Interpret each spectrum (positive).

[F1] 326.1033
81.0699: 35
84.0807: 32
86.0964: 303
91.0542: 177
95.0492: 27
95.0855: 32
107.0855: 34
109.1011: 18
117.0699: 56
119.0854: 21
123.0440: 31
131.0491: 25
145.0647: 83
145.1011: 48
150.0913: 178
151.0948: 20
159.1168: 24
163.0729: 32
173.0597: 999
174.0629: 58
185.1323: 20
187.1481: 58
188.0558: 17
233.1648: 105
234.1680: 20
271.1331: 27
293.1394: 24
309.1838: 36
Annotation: Composition C18H16NO5+; not identified further. Elutes at 259 s.
Peak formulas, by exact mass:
  91.0542 = C7H7+
  117.0699 = C9H9+
  145.0647 = C10H9O+
  173.0597 = C11H9O2+

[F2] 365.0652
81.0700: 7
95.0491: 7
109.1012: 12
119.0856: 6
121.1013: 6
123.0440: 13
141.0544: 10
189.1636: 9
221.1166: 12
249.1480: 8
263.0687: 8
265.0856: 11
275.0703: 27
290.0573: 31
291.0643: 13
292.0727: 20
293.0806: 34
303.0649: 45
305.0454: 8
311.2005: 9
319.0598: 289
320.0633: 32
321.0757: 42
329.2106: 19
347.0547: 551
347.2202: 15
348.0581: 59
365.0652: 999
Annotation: C20H13O7+; most likely C20H12O7 as [M+H]+. No structure assigned. Elutes at 260 s.
Peak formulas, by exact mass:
  275.0703 = C18H11O3+
  293.0806 = C18H13O4+
  303.0649 = C19H11O4+
  319.0598 = C19H11O5+
  321.0757 = C19H13O5+
  347.0547 = C20H11O6+
  365.0652 = C20H13O7+ (precursor)
Chance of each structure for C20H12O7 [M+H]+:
  Gallein, O=C1OC2(c3ccccc31)c1ccc(O)c(O)c1Oc1c2ccc(O)c1O, p=0.22
  O=C1C=Cc2c3ccc(O)c4c3c(c3ccc(O)c1c23)C(O)C(C(=O)O)O4, p=0.14
  O=C1OC2(c3ccc(O)cc31)c1cccc(O)c1Oc1c2ccc(O)c1O, p=0.08
  O=C1OC2(c3ccccc31)c1c(O)cc(O)cc1Oc1cc(O)cc(O)c12, p=0.06
  O=C1C=Cc2c3ccc(O)c4c3c(c3ccc(O)c1c23)CC(O)(C(=O)O)O4, p=0.06
  something else, p=0.44

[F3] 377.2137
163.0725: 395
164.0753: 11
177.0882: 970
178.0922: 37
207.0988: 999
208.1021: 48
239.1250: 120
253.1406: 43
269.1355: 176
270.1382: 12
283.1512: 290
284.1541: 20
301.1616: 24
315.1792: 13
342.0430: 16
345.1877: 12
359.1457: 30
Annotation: Level 2: C14H28N6O6 | [M+H]+ | O(C)CN(COC)c1nc(N(CO)COC)nc(N(COC)COC)n1. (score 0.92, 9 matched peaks). Elutes at 260 s.
Peak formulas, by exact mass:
  163.0725 = C6H7N6+
  177.0882 = C7H9N6+
  207.0988 = C8H11N6O+
  283.1512 = C11H19N6O3+
  301.1616 = C11H21N6O4+

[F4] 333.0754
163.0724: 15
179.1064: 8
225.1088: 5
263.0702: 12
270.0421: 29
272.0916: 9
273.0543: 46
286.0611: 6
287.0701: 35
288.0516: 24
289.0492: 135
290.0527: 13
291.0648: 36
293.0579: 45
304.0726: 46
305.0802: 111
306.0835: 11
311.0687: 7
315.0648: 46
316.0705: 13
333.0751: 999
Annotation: Composition C20H13O5+; not identified further. Elutes at 262 s.
Peak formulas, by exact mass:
  263.0702 = C17H11O3+
  287.0701 = C19H11O3+
  291.0648 = C18H11O4+
  304.0726 = C19H12O4+•
  305.0802 = C19H13O4+
  315.0648 = C20H11O4+
  333.0751 = C20H13O5+ (precursor)
Chance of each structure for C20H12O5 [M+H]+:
  O=C1CCC(O)=c2c1c(O)cc1c3ccc(O)c4c3-c(ccc4=O)c21, p=0.22
  1,4,9-trihydroxy-1,2-dihydroperylene-3,10-dione, O=c1ccc2c3c(c4ccc(O)c5c(=O)ccc2c45)C(O)CC(O)=c13, p=0.20
  Halenaquinone, CC12CCC(=O)c3coc(c31)C(=O)c1cc3c(cc12)C(=O)C=CC3=O, p=0.07
  something else, p=0.51

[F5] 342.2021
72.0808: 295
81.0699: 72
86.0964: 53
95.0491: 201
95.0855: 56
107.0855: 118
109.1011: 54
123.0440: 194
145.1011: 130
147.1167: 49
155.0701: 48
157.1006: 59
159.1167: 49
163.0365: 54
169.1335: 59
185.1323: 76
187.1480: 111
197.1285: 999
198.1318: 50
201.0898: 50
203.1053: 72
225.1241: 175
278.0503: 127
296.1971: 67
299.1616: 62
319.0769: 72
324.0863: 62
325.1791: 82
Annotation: C16H28N3O5+; most likely C16H27N3O5 as [M+H]+. No structure assigned. Elutes at 263 s.
Peak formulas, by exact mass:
  72.0808 = C4H10N+
  81.0699 = C6H9+
  86.0964 = C5H12N+
  95.0491 = C6H7O+
  95.0855 = C7H11+
  107.0855 = C8H11+
  109.1011 = C8H13+
  123.0440 = C7H7O2+
  145.1011 = C11H13+
  147.1167 = C11H15+
  155.0701 = C8H11O3+
  157.1006 = C12H13+
  159.1167 = C12H15+
  169.1335 = C9H17N2O+
  185.1323 = C14H17+
  187.1480 = C14H19+
  197.1285 = C10H17N2O2+
  225.1241 = C11H17N2O3+
  296.1971 = C15H26N3O3+

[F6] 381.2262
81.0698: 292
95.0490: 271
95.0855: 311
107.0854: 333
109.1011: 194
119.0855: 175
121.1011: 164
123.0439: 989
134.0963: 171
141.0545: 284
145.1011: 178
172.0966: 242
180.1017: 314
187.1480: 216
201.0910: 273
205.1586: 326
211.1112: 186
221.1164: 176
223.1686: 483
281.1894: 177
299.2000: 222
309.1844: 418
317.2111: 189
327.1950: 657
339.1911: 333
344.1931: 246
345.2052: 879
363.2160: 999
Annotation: Composition C21H33O6+; not identified further. Elutes at 264 s.
Peak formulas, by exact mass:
  81.0698 = C6H9+
  95.0490 = C6H7O+
  95.0855 = C7H11+
  107.0854 = C8H11+
  109.1011 = C8H13+
  119.0855 = C9H11+
  121.1011 = C9H13+
  123.0439 = C7H7O2+
  141.0545 = C7H9O3+
  145.1011 = C11H13+
  187.1480 = C14H19+
  201.0910 = C13H13O2+
  205.1586 = C14H21O+
  221.1164 = C13H17O3+
  223.1686 = C14H23O2+
  281.1894 = C20H25O+
  299.2000 = C20H27O2+
  309.1844 = C21H25O2+
  317.2111 = C20H29O3+
  327.1950 = C21H27O3+
  345.2052 = C21H29O4+
  363.2160 = C21H31O5+

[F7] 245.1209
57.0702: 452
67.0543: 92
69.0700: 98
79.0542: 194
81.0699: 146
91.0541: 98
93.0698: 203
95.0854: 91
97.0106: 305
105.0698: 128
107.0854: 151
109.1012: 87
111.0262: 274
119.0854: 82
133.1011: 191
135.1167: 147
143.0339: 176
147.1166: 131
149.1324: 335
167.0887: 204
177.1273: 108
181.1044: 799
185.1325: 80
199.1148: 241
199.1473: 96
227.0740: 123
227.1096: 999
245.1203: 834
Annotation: Composition C12H21O3S+; not identified further. Elutes at 267 s.
Peak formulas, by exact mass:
  57.0702 = C4H9+
  67.0543 = C5H7+
  69.0700 = C5H9+
  79.0542 = C6H7+
  81.0699 = C6H9+
  91.0541 = C7H7+
  93.0698 = C7H9+
  95.0854 = C7H11+
  97.0106 = C5H5S+
  105.0698 = C8H9+
  107.0854 = C8H11+
  109.1012 = C8H13+
  111.0262 = C6H7S+
  119.0854 = C9H11+
  133.1011 = C10H13+
  135.1167 = C10H15+
  147.1166 = C11H15+
  149.1324 = C11H17+
  167.0887 = C10H15S+
  177.1273 = C12H17O+
  181.1044 = C11H17S+
  199.1148 = C11H19OS+
  227.1096 = C12H19O2S+
  245.1203 = C12H21O3S+ (precursor)

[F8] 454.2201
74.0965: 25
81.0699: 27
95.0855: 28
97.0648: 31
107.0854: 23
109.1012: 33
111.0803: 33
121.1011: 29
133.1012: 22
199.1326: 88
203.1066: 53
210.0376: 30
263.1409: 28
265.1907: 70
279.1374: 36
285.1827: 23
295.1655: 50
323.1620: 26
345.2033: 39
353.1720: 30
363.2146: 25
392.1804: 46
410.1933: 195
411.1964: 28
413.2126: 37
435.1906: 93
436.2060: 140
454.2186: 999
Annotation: C24H33NNaO6+; most likely C24H33NO6 as [M+Na]+. No structure assigned. Elutes at 268 s.
Peak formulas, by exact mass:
  74.0965 = C4H12N+
  81.0699 = C6H9+
  95.0855 = C7H11+
  97.0648 = C6H9O+
  107.0854 = C8H11+
  109.1012 = C8H13+
  111.0803 = C7H11O+
  121.1011 = C9H13+
  133.1012 = C10H13+
  199.1326 = C11H19O3+
  203.1066 = C13H15O2+
  210.0376 = C7H9NNaO5+
  263.1409 = C17H20NaO+
  279.1374 = C19H19O2+
  285.1827 = C17H26NaO2+
  323.1620 = C19H24NaO3+
  345.2033 = C19H30NaO4+
  353.1720 = C20H26NaO4+
  410.1933 = C22H29NNaO5+
  454.2186 = C24H33NNaO6+ (precursor)

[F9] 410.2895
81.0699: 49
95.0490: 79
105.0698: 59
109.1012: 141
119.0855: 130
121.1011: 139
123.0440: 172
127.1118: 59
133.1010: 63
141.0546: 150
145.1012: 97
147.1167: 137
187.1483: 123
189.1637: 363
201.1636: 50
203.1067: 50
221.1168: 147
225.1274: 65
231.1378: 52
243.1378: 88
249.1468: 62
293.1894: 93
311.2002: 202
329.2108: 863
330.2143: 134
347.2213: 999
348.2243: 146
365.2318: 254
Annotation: C23H40NO5+; most likely C23H36O5 as [M+NH4]+. No structure assigned. Elutes at 269 s.
Peak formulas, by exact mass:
  81.0699 = C6H9+
  95.0490 = C6H7O+
  105.0698 = C8H9+
  109.1012 = C8H13+
  119.0855 = C9H11+
  121.1011 = C9H13+
  123.0440 = C7H7O2+
  127.1118 = C8H15O+
  133.1010 = C10H13+
  141.0546 = C7H9O3+
  145.1012 = C11H13+
  147.1167 = C11H15+
  187.1483 = C14H19+
  189.1637 = C14H21+
  201.1636 = C15H21+
  203.1067 = C13H15O2+
  221.1168 = C13H17O3+
  225.1274 = C16H17O+
  293.1894 = C21H25O+
  311.2002 = C21H27O2+
  329.2108 = C21H29O3+
  347.2213 = C21H31O4+
  365.2318 = C21H33O5+

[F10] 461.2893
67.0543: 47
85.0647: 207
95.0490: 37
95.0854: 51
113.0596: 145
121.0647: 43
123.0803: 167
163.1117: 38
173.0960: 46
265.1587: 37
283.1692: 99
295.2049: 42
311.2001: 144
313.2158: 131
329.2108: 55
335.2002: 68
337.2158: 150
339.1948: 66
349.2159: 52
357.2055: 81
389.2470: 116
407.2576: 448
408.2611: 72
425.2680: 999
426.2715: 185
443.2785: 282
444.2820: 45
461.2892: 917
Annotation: Composition C27H41O6+; not identified further. Elutes at 270 s.
Peak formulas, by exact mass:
  67.0543 = C5H7+
  85.0647 = C5H9O+
  95.0854 = C7H11+
  113.0596 = C6H9O2+
  121.0647 = C8H9O+
  123.0803 = C8H11O+
  173.0960 = C12H13O+
  283.1692 = C19H23O2+
  295.2049 = C21H27O+
  311.2001 = C21H27O2+
  313.2158 = C21H29O2+
  329.2108 = C21H29O3+
  349.2159 = C24H29O2+
  357.2055 = C22H29O4+
  389.2470 = C27H33O2+
  407.2576 = C27H35O3+
  425.2680 = C27H37O4+
  443.2785 = C27H39O5+
  461.2892 = C27H41O6+ (precursor)

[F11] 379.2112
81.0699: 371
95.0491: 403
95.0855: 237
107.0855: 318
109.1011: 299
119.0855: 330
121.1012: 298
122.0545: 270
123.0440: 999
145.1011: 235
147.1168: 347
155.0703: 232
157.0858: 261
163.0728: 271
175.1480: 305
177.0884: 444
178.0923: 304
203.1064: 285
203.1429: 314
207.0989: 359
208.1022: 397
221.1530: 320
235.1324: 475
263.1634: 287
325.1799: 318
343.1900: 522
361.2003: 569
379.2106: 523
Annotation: C21H31O6+; most likely C21H30O6 as [M+H]+. No structure assigned. Elutes at 270 s.
Peak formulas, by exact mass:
  81.0699 = C6H9+
  95.0491 = C6H7O+
  95.0855 = C7H11+
  107.0855 = C8H11+
  109.1011 = C8H13+
  119.0855 = C9H11+
  121.1012 = C9H13+
  123.0440 = C7H7O2+
  145.1011 = C11H13+
  147.1168 = C11H15+
  155.0703 = C8H11O3+
  157.0858 = C8H13O3+
  175.1480 = C13H19+
  203.1064 = C13H15O2+
  203.1429 = C14H19O+
  221.1530 = C14H21O2+
  235.1324 = C14H19O3+
  263.1634 = C16H23O3+
  325.1799 = C21H25O3+
  343.1900 = C21H27O4+
  361.2003 = C21H29O5+
  379.2106 = C21H31O6+ (precursor)

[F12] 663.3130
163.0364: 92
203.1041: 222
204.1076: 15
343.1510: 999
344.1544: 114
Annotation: Composition C36H48NaO10+; not identified further. Elutes at 270 s.
Peak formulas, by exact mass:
  163.0364 = C7H8NaO3+
  203.1041 = C11H16NaO2+
  343.1510 = C18H24NaO5+

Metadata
Source: Alternaria
Acquired on: Q Exactive
Preparation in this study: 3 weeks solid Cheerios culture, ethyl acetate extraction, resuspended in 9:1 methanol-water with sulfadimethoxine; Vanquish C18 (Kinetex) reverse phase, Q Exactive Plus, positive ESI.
Extract: ethyl acetate
Material: fungal culture extract
Time: 3 weeks
Method: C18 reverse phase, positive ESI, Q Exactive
Dataset: Chemical and Genetic Fungal Diversity
Repository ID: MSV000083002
